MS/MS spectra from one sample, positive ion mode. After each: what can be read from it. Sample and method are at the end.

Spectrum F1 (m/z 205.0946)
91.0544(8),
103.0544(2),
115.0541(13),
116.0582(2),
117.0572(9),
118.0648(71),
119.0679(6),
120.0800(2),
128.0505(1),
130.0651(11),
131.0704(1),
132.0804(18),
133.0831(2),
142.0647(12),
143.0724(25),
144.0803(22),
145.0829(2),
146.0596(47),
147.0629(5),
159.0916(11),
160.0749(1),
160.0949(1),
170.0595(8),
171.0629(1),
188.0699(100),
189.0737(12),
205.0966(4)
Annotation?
The ion is C11H13N2O2+. Class: Indoles and derivatives. RT 66 s.
Fragment ions: m/z 91.0544 C7H7+; m/z 115.0541 C9H7+ (C2H6N2O2 lost); m/z 118.0648 C8H8N+ (C3H5NO2 lost); m/z 130.0651 C9H8N+ (C2H5NO2 lost); m/z 132.0804 C9H10N+ (C2H3NO2 lost); m/z 142.0647 C10H8N+ (CH5NO2 lost); m/z 143.0724 C10H9N+•; m/z 144.0803 C10H10N+ (CH3NO2 lost); m/z 146.0596 C9H8NO+ (C2H5NO lost); m/z 159.0916 C10H11N2+ (CH2O2 lost); m/z 170.0595 C11H8NO+ (H2O + NH3 lost); m/z 188.0699 C11H10NO2+ (NH3 lost); m/z 205.0966 C11H13N2O2+ (precursor)

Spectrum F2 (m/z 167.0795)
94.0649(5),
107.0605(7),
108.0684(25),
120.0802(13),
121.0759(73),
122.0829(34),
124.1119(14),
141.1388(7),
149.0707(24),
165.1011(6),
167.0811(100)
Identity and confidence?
C8H11N2O2+; most likely C8H10N2O2 as [M+H]+. No structure assigned. RT 101 s.
Fragment ions: m/z 94.0649 C6H8N+ (C2H3NO2 lost); m/z 107.0605 C6H7N2+ (C2H4O2 lost); m/z 108.0684 C6H8N2+•; m/z 121.0759 C7H9N2+ (CH2O2 lost); m/z 122.0829 C7H10N2+•; m/z 149.0707 C8H9N2O+ (H2O lost); m/z 167.0811 C8H11N2O2+ (precursor)

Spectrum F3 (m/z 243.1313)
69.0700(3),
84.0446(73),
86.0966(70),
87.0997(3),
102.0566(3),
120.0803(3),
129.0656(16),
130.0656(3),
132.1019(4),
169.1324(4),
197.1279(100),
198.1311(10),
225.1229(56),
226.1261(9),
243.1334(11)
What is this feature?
C11H19N2O4+; most likely C11H18N2O4 as [M+H]+. No structure assigned. Class: Carboxylic acids and derivatives. RT 142 s.
Ranked candidates for C11H18N2O4 [M+H]+: 3-(5-butan-2-yl-3,6-dioxopiperazin-2-yl)propanoic acid, CCC(C)C1NC(=O)C(CCC(=O)O)NC1=O (0.07); PyroglutamylIsoleucine, CCC(C)C(NC(=O)C1CCC(=O)N1)C(=O)O (0.06); Pyroglutamylleucine, CC(C)CC(NC(=O)C1CCC(=O)N1)C(=O)O (0.05); none of these (0.82)
Fragment ions: m/z 84.0446 C4H6NO+; m/z 86.0966 C5H12N+; m/z 129.0656 C5H9N2O2+; m/z 132.1019 C6H14NO2+; m/z 169.1324 C9H17N2O+ (C2H2O3 lost); m/z 197.1279 C10H17N2O2+ (CH2O2 lost); m/z 225.1229 C11H17N2O3+ (H2O lost); m/z 243.1334 C11H19N2O4+ (precursor)

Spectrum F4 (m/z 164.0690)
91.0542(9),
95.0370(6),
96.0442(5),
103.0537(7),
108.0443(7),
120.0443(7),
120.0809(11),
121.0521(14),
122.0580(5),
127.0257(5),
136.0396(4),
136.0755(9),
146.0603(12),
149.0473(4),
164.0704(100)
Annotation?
The ion is C9H10NO2+. RT 184 s.
Fragment ions: m/z 91.0542 C7H7+ (C2H3NO2 lost); m/z 95.0370 C5H5NO+•; m/z 96.0442 C5H6NO+ (C4H4O lost); m/z 103.0537 C8H7+ (CH3NO2 lost); m/z 108.0443 C6H6NO+ (C3H4O lost); m/z 120.0443 C7H6NO+ (C2H4O lost); m/z 120.0809 C8H10N+ (CO2 lost); m/z 121.0521 C7H7NO+•; m/z 136.0396 C7H6NO2+ (C2H4 lost); m/z 136.0755 C8H10NO+ (CO lost); m/z 146.0603 C9H8NO+ (H2O lost); m/z 149.0473 C8H7NO2+•; m/z 164.0704 C9H10NO2+ (precursor)

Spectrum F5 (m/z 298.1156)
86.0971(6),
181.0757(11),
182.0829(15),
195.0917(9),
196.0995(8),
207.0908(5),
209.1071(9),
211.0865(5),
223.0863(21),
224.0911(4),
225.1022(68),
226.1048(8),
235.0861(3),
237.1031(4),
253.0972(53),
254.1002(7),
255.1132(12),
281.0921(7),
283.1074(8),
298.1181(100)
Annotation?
C16H16N3O3+; most likely C16H15N3O3 as [M+H]+. No structure assigned. RT 202 s.
Fragment ions: m/z 181.0757 C12H9N2+; m/z 182.0829 C12H10N2+•; m/z 195.0917 C13H11N2+; m/z 196.0995 C13H12N2+•; m/z 207.0908 C14H11N2+ (C2H5NO3 lost); m/z 209.1071 C14H13N2+ (C2H3NO3 lost); m/z 211.0865 C13H11N2O+ (C3H5NO2 lost); m/z 223.0863 C14H11N2O+ (C2H5NO2 lost); m/z 225.1022 C14H13N2O+ (C2H3NO2 lost); m/z 235.0861 C15H11N2O+ (CH5NO2 lost); m/z 253.0972 C15H13N2O2+ (CH3NO lost); m/z 255.1132 C15H15N2O2+ (HNCO lost); m/z 281.0921 C16H13N2O3+ (NH3 lost); m/z 298.1181 C16H16N3O3+ (precursor)

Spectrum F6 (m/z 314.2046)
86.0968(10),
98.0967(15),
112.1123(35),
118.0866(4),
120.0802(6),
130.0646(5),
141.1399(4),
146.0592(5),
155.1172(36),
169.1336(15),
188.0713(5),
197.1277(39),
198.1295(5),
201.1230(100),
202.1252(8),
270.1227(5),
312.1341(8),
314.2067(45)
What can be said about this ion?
The ion is C15H28N3O4+. Class: Carboxylic acids and derivatives. RT 239 s.
Fragment ions: m/z 86.0968 C5H12N+; m/z 98.0967 C6H12N+; m/z 112.1123 C7H14N+; m/z 120.0802 C8H10N+; m/z 130.0646 C9H8N+; m/z 146.0592 C9H8NO+; m/z 155.1172 C8H15N2O+; m/z 169.1336 C9H17N2O+; m/z 197.1277 C10H17N2O2+; m/z 201.1230 C9H17N2O3+; m/z 314.2067 C15H28N3O4+ (precursor)

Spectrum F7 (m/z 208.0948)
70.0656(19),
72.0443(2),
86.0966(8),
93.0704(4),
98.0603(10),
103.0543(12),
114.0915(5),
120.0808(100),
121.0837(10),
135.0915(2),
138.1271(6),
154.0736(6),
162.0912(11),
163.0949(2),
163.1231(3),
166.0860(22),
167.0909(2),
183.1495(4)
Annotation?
[M+H]+ of C11H13NO3. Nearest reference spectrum N-acetylphenylalanine, CC(=O)NC(Cc1ccccc1)C(=O)O; the fit is partial, so an isomer is as likely. Class: Organic acids and derivatives > Carboxylic acids and derivatives. RT 244 s.
Fragment ions: m/z 93.0704 C7H9+; m/z 103.0543 C8H7+; m/z 120.0808 C8H10N+ (C3H4O3 lost); m/z 162.0912 C10H12NO+ (CH2O2 lost); m/z 166.0860 C9H12NO2+ (C2H2O lost)

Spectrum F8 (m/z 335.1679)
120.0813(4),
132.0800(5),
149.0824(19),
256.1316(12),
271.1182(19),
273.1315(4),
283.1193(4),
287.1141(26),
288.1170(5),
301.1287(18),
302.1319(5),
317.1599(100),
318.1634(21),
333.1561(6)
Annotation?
C16H23N4O4+; most likely C16H22N4O4 as [M+H]+. No structure assigned. RT 250 s.
Fragment ions: m/z 120.0813 C8H10N+; m/z 132.0800 C9H10N+; m/z 149.0824 C7H9N4+; m/z 256.1316 C14H16N4O+•; m/z 271.1182 C14H15N4O2+ (C2H8O2 lost); m/z 283.1193 C15H15N4O2+ (CH8O2 lost); m/z 287.1141 C14H15N4O3+ (C2H8O lost); m/z 301.1287 C15H17N4O3+ (CH6O lost); m/z 317.1599 C16H21N4O3+ (H2O lost)

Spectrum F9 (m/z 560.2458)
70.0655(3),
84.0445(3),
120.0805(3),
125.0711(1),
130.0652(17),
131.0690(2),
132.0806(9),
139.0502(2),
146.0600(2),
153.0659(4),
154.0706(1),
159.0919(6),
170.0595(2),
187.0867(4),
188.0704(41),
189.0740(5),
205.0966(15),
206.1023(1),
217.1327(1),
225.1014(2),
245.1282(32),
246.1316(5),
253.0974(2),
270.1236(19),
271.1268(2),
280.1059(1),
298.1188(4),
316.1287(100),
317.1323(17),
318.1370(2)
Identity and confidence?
C30H34N5O6+; most likely C30H33N5O6 as [M+H]+. No structure assigned. Class: Carboxylic acids and derivatives. RT 270 s.
Fragment ions: m/z 130.0652 C9H8N+; m/z 132.0806 C9H10N+; m/z 153.0659 C7H9N2O2+; m/z 159.0919 C10H11N2+; m/z 188.0704 C11H10NO2+; m/z 205.0966 C11H13N2O2+; m/z 245.1282 C14H17N2O2+; m/z 270.1236 C15H16N3O2+; m/z 316.1287 C16H18N3O4+

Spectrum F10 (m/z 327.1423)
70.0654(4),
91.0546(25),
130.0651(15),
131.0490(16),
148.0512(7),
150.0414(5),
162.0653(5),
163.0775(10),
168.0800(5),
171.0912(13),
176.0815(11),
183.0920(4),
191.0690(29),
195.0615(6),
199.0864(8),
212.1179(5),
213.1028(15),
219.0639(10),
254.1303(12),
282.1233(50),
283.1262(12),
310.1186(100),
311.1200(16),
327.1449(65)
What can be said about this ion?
C17H19N4O3+; most likely C17H18N4O3 as [M+H]+. No structure assigned. RT 286 s.
Fragment ions: m/z 70.0654 C4H8N+; m/z 91.0546 C7H7+; m/z 130.0651 C9H8N+; m/z 131.0490 C9H7O+; m/z 148.0512 C7H6N3O+; m/z 162.0653 C8H8N3O+; m/z 168.0800 C12H10N+; m/z 171.0912 C11H11N2+; m/z 176.0815 C9H10N3O+; m/z 183.0920 C12H11N2+; m/z 191.0690 C9H9N3O2+•; m/z 199.0864 C12H11N2O+; m/z 212.1179 C13H14N3+; m/z 213.1028 C13H13N2O+; m/z 282.1233 C16H16N3O2+ (CH3NO lost); m/z 310.1186 C17H16N3O3+ (NH3 lost); m/z 327.1449 C17H19N4O3+ (precursor)

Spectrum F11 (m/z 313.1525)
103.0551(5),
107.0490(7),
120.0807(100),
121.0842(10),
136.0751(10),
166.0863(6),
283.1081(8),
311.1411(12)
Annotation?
Phe-Phe, NC(Cc1ccccc1)C(=O)NC(Cc1ccccc1)C(=O)O or a close isomer (C18H20N2O3, [M+H]+). Class: Carboxylic acids and derivatives. RT 287 s.
Ranked candidates for C18H20N2O3 [M+H]+: Phe-Phe, NC(Cc1ccccc1)C(=O)NC(Cc1ccccc1)C(=O)O (0.92); none of these (0.08)
Fragment ions: m/z 107.0490 C7H7O+; m/z 120.0807 C8H10N+; m/z 136.0751 C8H10NO+; m/z 166.0863 C9H12NO2+; m/z 283.1081 C16H15N2O3+ (C2H6 lost)

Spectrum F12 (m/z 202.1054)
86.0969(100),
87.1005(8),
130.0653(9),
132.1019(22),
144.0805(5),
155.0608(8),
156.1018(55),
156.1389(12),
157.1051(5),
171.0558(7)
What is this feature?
The ion is C9H16NO4+. Class: Carboxylic acids and derivatives. RT 299 s.
Fragment ions: m/z 86.0969 C5H12N+; m/z 130.0653 C9H8N+ (H8O4 lost); m/z 132.1019 C6H14NO2+ (C3H2O2 lost); m/z 156.1018 C8H14NO2+ (CH2O2 lost)

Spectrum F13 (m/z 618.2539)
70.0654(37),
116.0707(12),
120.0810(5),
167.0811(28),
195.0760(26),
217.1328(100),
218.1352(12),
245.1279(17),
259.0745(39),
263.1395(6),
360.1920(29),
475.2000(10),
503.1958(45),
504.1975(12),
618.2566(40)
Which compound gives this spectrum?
C29H40N5O8S+; most likely C29H39N5O8S as [M+H]+. No structure assigned. Class: Polypeptides. RT 304 s.
Ranked candidates for C29H39N5O8S [M+H]+: CS(=O)CCC(NC(=O)C1CCC(=O)N1)C(=O)N1CCCC1C(=O)NC(Cc1ccccc1)C(=O)N1CCCC1C(=O)O (in silico) (0.12); none of these (0.88)
Fragment ions: m/z 70.0654 C4H8N+; m/z 116.0707 C5H10NO2+; m/z 120.0810 C8H10N+; m/z 167.0811 C8H11N2O2+; m/z 195.0760 C9H11N2O3+; m/z 217.1328 C13H17N2O+; m/z 245.1279 C14H17N2O2+; m/z 263.1395 C14H19N2O3+; m/z 475.2000 C23H31N4O5S+; m/z 503.1958 C24H31N4O6S+; m/z 618.2566 C29H40N5O8S+ (precursor)

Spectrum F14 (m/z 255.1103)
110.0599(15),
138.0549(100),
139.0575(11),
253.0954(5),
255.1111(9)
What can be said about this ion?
C15H15N2O2+; most likely C15H14N2O2 as [M+H]+. No structure assigned. Class: Indoles and derivatives. RT 308 s.
Ranked candidates for C15H14N2O2 [M+H]+: O=C1NCCC=C1CC(=O)c1c[nH]c2ccccc12 (0.09); Cn1cc(O)c(=O)cc1Cn1cc2ccccc2c1 (in silico) (0.04); none of these (0.87)
Fragment ions: m/z 110.0599 C6H8NO+; m/z 138.0549 C7H8NO2+; m/z 255.1111 C15H15N2O2+ (precursor)

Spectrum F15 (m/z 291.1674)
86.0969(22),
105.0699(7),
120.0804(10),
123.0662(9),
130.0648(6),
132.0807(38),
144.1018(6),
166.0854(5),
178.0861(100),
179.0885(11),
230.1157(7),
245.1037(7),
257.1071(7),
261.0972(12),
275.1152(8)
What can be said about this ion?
C16H23N2O3+; most likely C16H22N2O3 as [M+H]+. No structure assigned. Class: Carboxylic acids and derivatives. RT 312 s.
Ranked candidates for C16H22N2O3 [M+H]+: CCC(C)C(N)C(=O)N1Cc2ccccc2CC1C(=O)O (0.14); CC(C)CC(N)C(=O)N1Cc2ccccc2CC1C(=O)O (0.12); none of these (0.74)
Fragment ions: m/z 86.0969 C5H12N+; m/z 105.0699 C8H9+; m/z 120.0804 C8H10N+; m/z 130.0648 C9H8N+; m/z 132.0807 C9H10N+; m/z 144.1018 C7H14NO2+; m/z 166.0854 C9H12NO2+; m/z 178.0861 C10H12NO2+

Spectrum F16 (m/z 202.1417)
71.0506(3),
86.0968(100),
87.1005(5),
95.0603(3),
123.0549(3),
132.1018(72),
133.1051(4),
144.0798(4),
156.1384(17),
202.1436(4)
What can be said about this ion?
C10H20NO3+; most likely C10H19NO3 as [M+H]+. No structure assigned. Class: Carboxylic acids and derivatives. RT 312 s.
Fragment ions: m/z 86.0968 C5H12N+; m/z 132.1018 C6H14NO2+ (C4H6O lost); m/z 156.1384 C9H18NO+ (CH2O2 lost); m/z 202.1436 C10H20NO3+ (precursor)

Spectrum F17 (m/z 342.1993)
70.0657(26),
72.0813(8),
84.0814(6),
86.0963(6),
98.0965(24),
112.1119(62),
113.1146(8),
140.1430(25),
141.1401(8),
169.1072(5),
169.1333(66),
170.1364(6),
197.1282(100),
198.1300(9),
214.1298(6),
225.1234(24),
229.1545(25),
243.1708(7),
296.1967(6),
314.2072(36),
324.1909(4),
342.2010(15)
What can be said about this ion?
C16H28N3O5+; most likely C16H27N3O5 as [M+H]+. No structure assigned. Class: Carboxylic acids and derivatives. RT 323 s.
Fragment ions: m/z 70.0657 C4H8N+; m/z 72.0813 C4H10N+; m/z 84.0814 C5H10N+; m/z 86.0963 C5H12N+; m/z 98.0965 C6H12N+; m/z 112.1119 C7H14N+; m/z 140.1430 C9H18N+; m/z 169.1333 C9H17N2O+; m/z 197.1282 C10H17N2O2+; m/z 225.1234 C11H17N2O3+; m/z 229.1545 C11H21N2O3+; m/z 243.1708 C12H23N2O3+ (C4H5NO2 lost); m/z 296.1967 C15H26N3O3+ (CH2O2 lost); m/z 314.2072 C15H28N3O4+ (CO lost); m/z 324.1909 C16H26N3O4+ (H2O lost); m/z 342.2010 C16H28N3O5+ (precursor)

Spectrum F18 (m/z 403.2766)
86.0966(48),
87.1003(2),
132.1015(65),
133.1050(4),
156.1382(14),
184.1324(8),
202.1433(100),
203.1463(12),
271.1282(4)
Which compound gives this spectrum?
The ion is C20H39N2O6+. Class: Carboxylic acids and derivatives. RT 329 s.
Fragment ions: m/z 86.0966 C5H12N+; m/z 132.1015 C6H14NO2+; m/z 156.1382 C9H18NO+; m/z 184.1324 C10H18NO2+; m/z 202.1433 C10H20NO3+

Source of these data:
Mass spectrometer: impact
Preparation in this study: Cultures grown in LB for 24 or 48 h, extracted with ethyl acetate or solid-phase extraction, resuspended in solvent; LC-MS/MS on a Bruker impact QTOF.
Run type: medium control
Time: 48 h
Extract: ethyl acetate
Medium: LB
Treatment: untreated control
Project: Burkholderia trimethoprim LB
Tags: Burkholderia, Trimethoprim
